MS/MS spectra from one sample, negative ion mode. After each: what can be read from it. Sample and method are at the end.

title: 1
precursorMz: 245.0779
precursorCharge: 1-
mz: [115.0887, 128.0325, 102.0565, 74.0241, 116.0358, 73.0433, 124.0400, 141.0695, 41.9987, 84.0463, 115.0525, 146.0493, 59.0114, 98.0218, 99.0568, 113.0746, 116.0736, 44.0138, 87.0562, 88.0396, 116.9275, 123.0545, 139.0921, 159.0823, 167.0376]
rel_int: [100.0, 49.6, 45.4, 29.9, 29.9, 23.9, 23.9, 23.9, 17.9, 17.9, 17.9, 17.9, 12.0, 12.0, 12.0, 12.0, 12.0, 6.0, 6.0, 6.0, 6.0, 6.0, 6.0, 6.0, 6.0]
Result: The ion is C9H13N2O6-. Likely class: Carboxylic acids and derivatives. (p = 0.99). Retention 6.6 min.
Peaks: 41.9987 CNO-; 44.0138 CH2NO-; 74.0241 C2H4NO2-; 84.0463 C4H6NO-; 87.0562 C3H7N2O-; 88.0396 C3H6NO2-; 99.0568 C4H7N2O-; 102.0565 C4H8NO2-; 115.0525 C4H7N2O2-; 115.0887 C5H11N2O-; 116.0358 C4H6NO3-; 124.0400 C6H6NO2-

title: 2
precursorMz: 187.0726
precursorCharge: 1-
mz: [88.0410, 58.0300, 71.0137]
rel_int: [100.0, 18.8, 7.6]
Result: Likely formula C7H12N2O4 ([M-H]-, ion C7H11N2O4-). Likely class: Carboxylic acids and derivatives. (p = 0.99). Retention 6.7 min.
Peaks: 58.0300 C2H4NO-; 71.0137 C3H3O2-; 88.0410 C3H6NO2-

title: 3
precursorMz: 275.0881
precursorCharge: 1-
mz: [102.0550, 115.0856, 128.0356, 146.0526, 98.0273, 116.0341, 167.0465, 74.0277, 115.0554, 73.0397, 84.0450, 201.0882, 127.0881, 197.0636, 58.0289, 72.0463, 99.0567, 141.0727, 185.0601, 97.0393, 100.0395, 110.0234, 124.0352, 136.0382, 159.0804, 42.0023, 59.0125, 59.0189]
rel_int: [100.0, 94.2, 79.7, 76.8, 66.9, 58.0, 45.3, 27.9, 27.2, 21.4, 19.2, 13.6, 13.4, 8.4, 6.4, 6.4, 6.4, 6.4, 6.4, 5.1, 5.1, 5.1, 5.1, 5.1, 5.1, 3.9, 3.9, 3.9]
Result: Likely formula C10H16N2O7 ([M-H]-, ion C10H15N2O7-). Likely class: Carboxylic acids and derivatives. (p = 0.96). Retention 6.7 min.
Peaks: 58.0289 C2H4NO-; 72.0463 C3H6NO-; 73.0397 C2H5N2O-; 84.0450 C4H6NO-; 97.0393 C4H5N2O-; 99.0567 C4H7N2O-; 100.0395 C4H6NO2-; 102.0550 C4H8NO2-; 110.0234 C5H4NO2-; 115.0554 C9H7-; 116.0341 C4H6NO3-; 127.0881 C6H11N2O-; 128.0356 C5H6NO3-; 167.0465 C7H7N2O3-; 201.0882 C8H13N2O4-
Chance of each structure for C10H16N2O7 [M-H]-: 0.22 CC(=O)NC(CO)C(=O)NC(CCC(=O)O)C(=O)O (in silico); 0.78 none of these

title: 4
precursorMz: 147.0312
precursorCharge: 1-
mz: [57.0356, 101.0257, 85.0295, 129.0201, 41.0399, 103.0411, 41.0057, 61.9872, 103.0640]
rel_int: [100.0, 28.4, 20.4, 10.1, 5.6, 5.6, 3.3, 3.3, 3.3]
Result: [M-H]-, C5H8O5, O=C(O)CCC(O)C(=O)O, 2-Hydroxyglutaric acid [level 2]. Retention 6.7 min.
Peaks: 41.0399 C3H5-; 57.0356 C3H5O-; 85.0295 C4H5O2-; 101.0257 C4H5O3-; 103.0411 C4H7O3-; 129.0201 C5H5O4-

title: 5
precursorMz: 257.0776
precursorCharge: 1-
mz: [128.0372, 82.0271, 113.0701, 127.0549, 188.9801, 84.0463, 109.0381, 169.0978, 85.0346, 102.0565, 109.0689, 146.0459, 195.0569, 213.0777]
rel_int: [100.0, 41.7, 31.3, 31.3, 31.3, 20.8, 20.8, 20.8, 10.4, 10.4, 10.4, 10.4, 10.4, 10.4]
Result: The ion is C10H13N2O6-. Likely class: Carboxylic acids and derivatives. (p = 1.00). Retention 6.7 min.
Peaks: 84.0463 C4H6NO-; 102.0565 C4H8NO2-; 146.0459 C5H8NO4-; 169.0978 C8H13N2O2-

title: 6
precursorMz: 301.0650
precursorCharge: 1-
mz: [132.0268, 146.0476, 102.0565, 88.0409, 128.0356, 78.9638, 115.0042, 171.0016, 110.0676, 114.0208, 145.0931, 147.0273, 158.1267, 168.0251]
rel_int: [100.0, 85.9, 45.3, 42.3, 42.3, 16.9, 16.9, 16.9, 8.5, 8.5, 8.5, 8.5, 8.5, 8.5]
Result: Likely formula C7H12N2O4 ([M+CF3COO]-, ion C9H12F3N2O6-). This ion alone may not settle the call. (p = 0.91). Retention 6.8 min.
Peaks: 88.0409 C3H6NO2-; 102.0565 C4H8NO2-; 168.0251 C8H4F2NO-

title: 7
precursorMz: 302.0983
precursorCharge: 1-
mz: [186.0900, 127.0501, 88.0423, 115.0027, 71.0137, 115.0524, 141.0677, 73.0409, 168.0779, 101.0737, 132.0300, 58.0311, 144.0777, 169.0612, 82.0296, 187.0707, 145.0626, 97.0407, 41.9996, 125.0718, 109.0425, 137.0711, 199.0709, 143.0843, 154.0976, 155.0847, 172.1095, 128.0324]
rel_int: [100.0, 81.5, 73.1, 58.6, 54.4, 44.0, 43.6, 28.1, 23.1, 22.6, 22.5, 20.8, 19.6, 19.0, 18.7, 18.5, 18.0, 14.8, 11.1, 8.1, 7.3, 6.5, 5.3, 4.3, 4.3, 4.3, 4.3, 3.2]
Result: Likely formula C11H17N3O7 ([M-H]-, ion C11H16N3O7-). Likely class: Carboxylic acids and derivatives. (p = 1.00). Retention 6.8 min.
Peaks: 41.9996 CNO-; 58.0311 C2H4NO-; 71.0137 C3H3O2-; 73.0409 C2H5N2O-; 82.0296 C4H4NO-; 97.0407 C4H5N2O-; 115.0027 C4H3O4-; 115.0524 C4H7N2O2-; 125.0718 C6H9N2O-; 127.0501 C5H7N2O2-; 132.0300 C4H6NO4-; 137.0711 C7H9N2O-; 141.0677 C6H9N2O2-; 144.0777 C5H10N3O2-; 145.0626 C5H9N2O3-; 154.0976 C7H12N3O-; 168.0779 C7H10N3O2-; 169.0612 C7H9N2O3-; 172.1095 C7H14N3O2-; 187.0707 C7H11N2O4-; 199.0709 C8H11N2O4-
Chance of each structure for C11H17N3O7 [M-H]-: 0.21 CC(=O)NC(CCC(N)=O)C(=O)NC(CC(=O)O)C(=O)O (in silico); 0.79 none of these

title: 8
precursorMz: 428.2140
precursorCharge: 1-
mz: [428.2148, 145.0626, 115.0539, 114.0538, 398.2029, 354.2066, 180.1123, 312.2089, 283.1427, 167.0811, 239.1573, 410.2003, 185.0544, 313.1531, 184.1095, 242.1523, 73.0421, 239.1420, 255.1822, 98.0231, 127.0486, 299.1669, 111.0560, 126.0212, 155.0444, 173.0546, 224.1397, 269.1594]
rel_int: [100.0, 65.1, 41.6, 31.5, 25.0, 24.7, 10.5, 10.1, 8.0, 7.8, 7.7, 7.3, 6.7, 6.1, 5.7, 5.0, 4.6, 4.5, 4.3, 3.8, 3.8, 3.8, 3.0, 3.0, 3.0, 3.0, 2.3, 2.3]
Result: Likely formula C18H31N5O7 ([M-H]-, ion C18H30N5O7-). (p = 0.92). Retention 6.8 min.
Peaks: 73.0421 C2H5N2O-; 111.0560 C5H7N2O-; 115.0539 C9H7-; 126.0212 C5H4NO3-; 145.0626 C5H9N2O3-; 184.1095 C8H14N3O2-; 239.1573 C16H19N2-; 255.1822 C12H23N4O2-; 313.1531 C13H21N4O5-; 354.2066 C17H28N3O5-; 398.2029 C17H28N5O6-; 410.2003 C18H28N5O6-; 428.2148 C18H30N5O7- precursor

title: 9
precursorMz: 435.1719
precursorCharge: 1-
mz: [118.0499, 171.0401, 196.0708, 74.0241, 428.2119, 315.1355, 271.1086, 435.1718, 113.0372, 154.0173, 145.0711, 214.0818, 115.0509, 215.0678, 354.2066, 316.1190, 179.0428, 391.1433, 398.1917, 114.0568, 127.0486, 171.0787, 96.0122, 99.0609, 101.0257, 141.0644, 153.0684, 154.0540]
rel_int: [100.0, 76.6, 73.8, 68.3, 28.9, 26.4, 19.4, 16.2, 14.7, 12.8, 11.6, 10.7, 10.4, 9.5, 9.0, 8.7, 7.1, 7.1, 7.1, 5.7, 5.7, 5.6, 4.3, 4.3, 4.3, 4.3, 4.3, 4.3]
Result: Likely formula C16H28N4O10 ([M-H]-, ion C16H27N4O10-). (p = 0.98). Retention 6.8 min.
Peaks: 74.0241 C2H4NO2-; 101.0257 C4H5O3-; 113.0372 C4H5N2O2-; 114.0568 C5H8NO2-; 115.0509 C4H7N2O2-; 118.0499 C4H8NO3-; 153.0684 C7H9N2O2-; 171.0401 C6H7N2O4-; 171.0787 C7H11N2O3-; 214.0818 C8H12N3O4-; 215.0678 C8H11N2O5-; 271.1086 C15H15N2O3-; 391.1433 C14H23N4O9-; 435.1718 C16H27N4O10- precursor
Chance of each structure for C16H28N4O10 [M-H]-: 0.11 CC(=O)NC1C(NC(=O)CC(N)C(=O)NC(C(=O)O)C(C)O)OC(CO)C(O)C1O (in silico); 0.89 none of these

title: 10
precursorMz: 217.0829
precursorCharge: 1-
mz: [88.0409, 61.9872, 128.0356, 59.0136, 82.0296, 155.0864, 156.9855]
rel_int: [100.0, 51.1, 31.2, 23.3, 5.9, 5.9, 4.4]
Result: The ion is C8H13N2O5-. Likely class: Carboxylic acids and derivatives. (p = 1.00). Retention 6.9 min.
Peaks: 59.0136 C2H3O2-; 82.0296 C4H4NO-; 88.0409 C3H6NO2-; 128.0356 C5H6NO3-

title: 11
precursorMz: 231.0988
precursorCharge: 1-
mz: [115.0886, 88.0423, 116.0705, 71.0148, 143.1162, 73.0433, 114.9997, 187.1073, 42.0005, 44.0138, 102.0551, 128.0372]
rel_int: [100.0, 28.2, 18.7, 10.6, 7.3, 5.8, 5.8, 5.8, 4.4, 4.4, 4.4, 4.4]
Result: Likely formula C9H16N2O5 ([M-H]-, ion C9H15N2O5-). Likely class: Carboxylic acids and derivatives. (p = 0.97). Retention 6.9 min.
Peaks: 44.0138 CH2NO-; 71.0148 C3H3O2-; 102.0551 C4H8NO2-; 115.0886 C5H11N2O-; 116.0705 C5H10NO2-; 187.1073 C8H15N2O3-
Chance of each structure for C9H16N2O5 [M-H]-: 0.35 H-val-asp-oh, CC(C)C(N)C(=O)NC(CC(=O)O)C(=O)O; 0.65 none of these

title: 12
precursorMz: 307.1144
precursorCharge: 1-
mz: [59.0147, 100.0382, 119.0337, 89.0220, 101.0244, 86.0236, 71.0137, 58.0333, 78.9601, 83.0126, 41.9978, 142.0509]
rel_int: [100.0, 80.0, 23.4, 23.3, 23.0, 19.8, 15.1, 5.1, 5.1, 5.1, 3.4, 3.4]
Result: Likely formula C11H20N2O8 ([M-H]-, ion C11H19N2O8-). Likely class: Organooxygen compounds. (p = 0.91). Retention 6.9 min.
Peaks: 59.0147 C2H3O2-; 71.0137 C3H3O2-; 83.0126 C4H3O2-; 86.0236 C3H4NO2-; 101.0244 C4H5O3-; 119.0337 C4H7O4-
Chance of each structure for C11H20N2O8 [M-H]-: 0.25 Tn Antigen, CC(=O)NC1C(OCC(N)C(=O)O)OC(CO)C(O)C1O; 0.75 none of these

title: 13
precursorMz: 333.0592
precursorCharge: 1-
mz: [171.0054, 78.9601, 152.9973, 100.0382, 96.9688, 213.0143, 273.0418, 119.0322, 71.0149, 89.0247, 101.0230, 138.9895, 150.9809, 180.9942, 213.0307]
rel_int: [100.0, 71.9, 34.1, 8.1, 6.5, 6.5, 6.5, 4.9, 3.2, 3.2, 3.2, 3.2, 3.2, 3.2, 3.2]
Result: Likely formula C9H19O11P ([M-H]-, ion C9H18O11P-). (p = 0.91). Retention 6.9 min.
Peaks: 78.9601 O3P-; 96.9688 H2O4P-; 152.9973 C3H6O5P-; 171.0054 C3H8O6P-
Chance of each structure for C9H19O11P [M-H]-: 0.10 Glycerylphosphoinositol, O=P(O)(OCC(O)CO)OC1C(O)C(O)C(O)C(O)C1O; 0.03 O=P(O)(OCC(O)CO)OC1OC(CO)C(O)C(O)C1O; 0.87 none of these

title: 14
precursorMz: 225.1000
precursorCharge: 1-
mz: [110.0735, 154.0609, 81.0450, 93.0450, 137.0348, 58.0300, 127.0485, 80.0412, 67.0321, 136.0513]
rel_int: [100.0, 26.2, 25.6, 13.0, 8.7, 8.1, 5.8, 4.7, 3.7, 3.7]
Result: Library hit: Carnosine; C9H14N4O3; [M-H]-; NCCC(O)=NC(Cc1cnc[nH]1)C(=O)O. Retention 7.0 min.
Peaks: 58.0300 C2H4NO-; 81.0450 C4H5N2- from *Cc1cnc[nH]1; 93.0450 C5H5N2-; 136.0513 C6H6N3O-; 137.0348 C6H5N2O2- from *C(Cc1cnc[nH]1)C(=O)O; 154.0609 C6H8N3O2-

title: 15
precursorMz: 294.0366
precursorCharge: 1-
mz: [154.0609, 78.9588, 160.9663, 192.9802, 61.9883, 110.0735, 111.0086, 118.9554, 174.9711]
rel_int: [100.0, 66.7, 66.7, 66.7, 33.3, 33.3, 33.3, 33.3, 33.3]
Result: The ion is C7H14NNaO8P-. This ion alone may not settle the call. (p = 0.97). Retention 7.0 min.
Peaks: 78.9588 O3P-; 111.0086 C5H3O3-; 118.9554 C2O4P-

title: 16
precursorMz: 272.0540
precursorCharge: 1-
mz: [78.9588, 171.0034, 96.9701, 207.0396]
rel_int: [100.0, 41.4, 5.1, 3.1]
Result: Likely formula C7H16NO8P ([M-H]-, ion C7H15NO8P-). (p = 0.99). Retention 7.0 min.
Peaks: 78.9588 O3P-; 96.9701 H2O4P-

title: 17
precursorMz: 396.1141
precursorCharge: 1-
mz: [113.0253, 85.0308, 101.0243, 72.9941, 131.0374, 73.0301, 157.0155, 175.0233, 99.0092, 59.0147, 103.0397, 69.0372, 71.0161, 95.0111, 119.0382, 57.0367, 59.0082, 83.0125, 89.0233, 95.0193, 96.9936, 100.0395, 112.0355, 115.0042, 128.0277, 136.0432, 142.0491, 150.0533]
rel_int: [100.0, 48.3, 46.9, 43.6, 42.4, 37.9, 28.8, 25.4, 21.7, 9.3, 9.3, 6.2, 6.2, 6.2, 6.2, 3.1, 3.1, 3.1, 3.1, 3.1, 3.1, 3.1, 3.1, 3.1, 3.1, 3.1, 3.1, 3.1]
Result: Likely formula C14H23NO12 ([M-H]-, ion C14H22NO12-). (p = 0.95). Retention 7.0 min.
Peaks: 59.0147 C2H3O2-; 72.9941 C2HO3-; 73.0301 C3H5O2-; 85.0308 C4H5O2-; 99.0092 C4H3O3-; 101.0243 C4H5O3-; 103.0397 C4H7O3-; 113.0253 C5H5O3-; 157.0155 C6H5O5-; 175.0233 C6H7O6-
Chance of each structure for C14H23NO12 [M-H]-: 0.10 beta-GlcpA-(1->3)-GalpNAc, CC(=O)NC1C(O)OC(CO)C(O)C1OC1OC(C(=O)O)C(O)C(O)C1O; 0.08 alpha-GlcNAc-(1->4)-GlcA, CC(=O)NC1C(OC2C(C(=O)O)OC(O)C(O)C2O)OC(CO)C(O)C1O; 0.82 none of these

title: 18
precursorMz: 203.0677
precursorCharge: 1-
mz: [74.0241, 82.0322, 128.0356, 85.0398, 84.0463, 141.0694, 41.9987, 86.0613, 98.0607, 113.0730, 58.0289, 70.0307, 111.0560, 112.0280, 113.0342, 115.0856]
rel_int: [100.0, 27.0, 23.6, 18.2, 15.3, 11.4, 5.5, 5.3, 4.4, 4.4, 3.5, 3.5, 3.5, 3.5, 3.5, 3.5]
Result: The ion is C7H11N2O5-. Likely class: Carboxylic acids and derivatives. (p = 1.00). Retention 7.1 min.
Peaks: 41.9987 CNO-; 74.0241 C2H4NO2-; 84.0463 C4H6NO-; 85.0398 C3H5N2O-; 86.0613 C4H8NO-; 98.0607 C5H8NO-; 113.0730 C5H9N2O-; 128.0356 C5H6NO3-

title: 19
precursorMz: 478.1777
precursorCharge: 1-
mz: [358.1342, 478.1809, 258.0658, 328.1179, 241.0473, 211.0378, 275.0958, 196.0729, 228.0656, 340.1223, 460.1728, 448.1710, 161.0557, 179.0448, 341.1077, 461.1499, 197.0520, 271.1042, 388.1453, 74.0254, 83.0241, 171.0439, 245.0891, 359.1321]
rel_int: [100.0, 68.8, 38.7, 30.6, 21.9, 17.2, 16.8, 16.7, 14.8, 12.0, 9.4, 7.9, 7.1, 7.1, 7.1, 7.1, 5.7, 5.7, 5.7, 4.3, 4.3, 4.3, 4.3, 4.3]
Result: Likely formula C17H29N5O11 ([M-H]-, ion C17H28N5O11-). (p = 0.95). Retention 7.2 min.
Peaks: 74.0254 C2H4NO2-; 83.0241 C3H3N2O-; 161.0557 C5H9N2O4-; 196.0729 C8H10N3O3-; 211.0378 C8H7N2O5-; 228.0656 C13H10NO3-; 241.0473 C9H9N2O6-; 275.0958 C8H19O10-; 340.1223 C12H22NO10-; 388.1453 C14H22N5O8-; 448.1710 C16H26N5O10-; 460.1728 C17H26N5O10-; 461.1499 C17H25N4O11-; 478.1809 C17H28N5O11- precursor

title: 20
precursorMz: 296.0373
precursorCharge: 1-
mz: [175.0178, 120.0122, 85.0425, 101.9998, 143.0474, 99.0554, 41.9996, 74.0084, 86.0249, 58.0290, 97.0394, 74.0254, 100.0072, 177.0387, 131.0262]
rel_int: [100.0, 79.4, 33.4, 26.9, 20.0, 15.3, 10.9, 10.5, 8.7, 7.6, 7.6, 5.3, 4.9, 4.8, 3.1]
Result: The ion is C8H14N3O5S2-. Likely class: Carboxylic acids and derivatives. (p = 1.00). Retention 7.2 min.
Peaks: 41.9996 CNO-; 58.0290 C2H4NO-; 74.0084 C2H4NS-; 74.0254 C2H4NO2-; 86.0249 C3H4NO2-; 97.0394 C4H5N2O-; 99.0554 C4H7N2O-; 120.0122 C3H6NO2S-; 143.0474 C5H7N2O3-; 175.0178 C5H7N2O3S-

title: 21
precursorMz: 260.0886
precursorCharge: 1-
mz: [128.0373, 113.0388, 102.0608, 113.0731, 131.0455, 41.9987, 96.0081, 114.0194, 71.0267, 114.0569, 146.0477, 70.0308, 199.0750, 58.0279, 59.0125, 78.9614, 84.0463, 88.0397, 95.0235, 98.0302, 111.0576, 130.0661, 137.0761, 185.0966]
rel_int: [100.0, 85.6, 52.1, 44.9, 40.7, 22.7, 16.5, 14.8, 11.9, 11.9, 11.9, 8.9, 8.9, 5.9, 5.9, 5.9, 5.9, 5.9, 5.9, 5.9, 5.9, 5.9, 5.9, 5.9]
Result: The ion is C9H14N3O6-. Likely class: Carboxylic acids and derivatives. (p = 0.98). Retention 7.2 min.
Peaks: 41.9987 CNO-; 70.0308 C3H4NO-; 84.0463 C4H6NO-; 88.0397 C3H6NO2-; 95.0235 C4H3N2O-; 96.0081 C4H2NO2-; 111.0576 C5H7N2O-; 113.0731 C5H9N2O-; 114.0194 C4H4NO3-; 114.0569 C5H8NO2-; 131.0455 C4H7N2O3-

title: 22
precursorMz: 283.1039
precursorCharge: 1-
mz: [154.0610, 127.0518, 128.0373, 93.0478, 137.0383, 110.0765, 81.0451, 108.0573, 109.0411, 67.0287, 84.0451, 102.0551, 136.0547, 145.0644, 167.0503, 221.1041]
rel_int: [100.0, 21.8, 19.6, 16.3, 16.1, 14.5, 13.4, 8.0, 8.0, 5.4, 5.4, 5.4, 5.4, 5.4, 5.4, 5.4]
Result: Likely formula C11H16N4O5 ([M-H]-, ion C11H15N4O5-). Likely class: Carboxylic acids and derivatives. (p = 0.97). Retention 7.2 min.
Peaks: 67.0287 C3H3N2-; 81.0451 C4H5N2-; 84.0451 C4H6NO-; 102.0551 C4H8NO2-; 108.0573 C5H6N3-; 109.0411 C5H5N2O-; 127.0518 C5H7N2O2-; 154.0610 C6H8N3O2-; 221.1041 C10H13N4O2-
Chance of each structure for C11H16N4O5 [M-H]-: 0.50 gamma-Glu-His, NC(CCC(=O)NC(Cc1cnc[nH]1)C(=O)O)C(=O)O; 0.50 none of these

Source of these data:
Organism or sample type: Homo sapiens
Acquired on: ABI Sciex 6600 TripleTOF
Strain: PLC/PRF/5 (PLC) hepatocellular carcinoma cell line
Material: Cultured cells
Genotype: wild type
This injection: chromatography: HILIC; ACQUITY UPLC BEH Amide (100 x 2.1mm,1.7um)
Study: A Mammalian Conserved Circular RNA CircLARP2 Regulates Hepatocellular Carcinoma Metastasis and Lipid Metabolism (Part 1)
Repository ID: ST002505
